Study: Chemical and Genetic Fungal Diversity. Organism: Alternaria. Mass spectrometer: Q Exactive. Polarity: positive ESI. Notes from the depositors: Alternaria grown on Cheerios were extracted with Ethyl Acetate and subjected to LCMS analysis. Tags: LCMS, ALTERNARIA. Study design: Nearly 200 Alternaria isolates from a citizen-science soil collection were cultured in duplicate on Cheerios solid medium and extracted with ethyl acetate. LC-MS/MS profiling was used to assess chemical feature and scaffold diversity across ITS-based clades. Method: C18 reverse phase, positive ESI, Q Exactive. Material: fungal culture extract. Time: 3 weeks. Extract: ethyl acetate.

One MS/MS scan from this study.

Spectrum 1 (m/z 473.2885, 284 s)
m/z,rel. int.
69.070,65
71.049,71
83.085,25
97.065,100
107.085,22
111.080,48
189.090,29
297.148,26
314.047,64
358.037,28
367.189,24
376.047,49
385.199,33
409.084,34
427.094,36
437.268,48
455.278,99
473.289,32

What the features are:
1 (473.2885): Formula only (level 4): ion C28H41O6+; adduct uncertain.
Annotated peaks: m/z 69.070 C5H9+; m/z 71.049 C4H7O+; m/z 83.085 C6H11+; m/z 97.065 C6H9O+; m/z 107.085 C8H11+; m/z 111.080 C7H11O+; m/z 189.090 C12H13O2+; m/z 297.148 C19H21O3+; m/z 385.199 C23H29O5+ (C5H12O lost); m/z 437.268 C28H37O4+ (2 H2O lost); m/z 455.278 C28H39O5+ (H2O lost); m/z 473.289 C28H41O6+ (precursor)
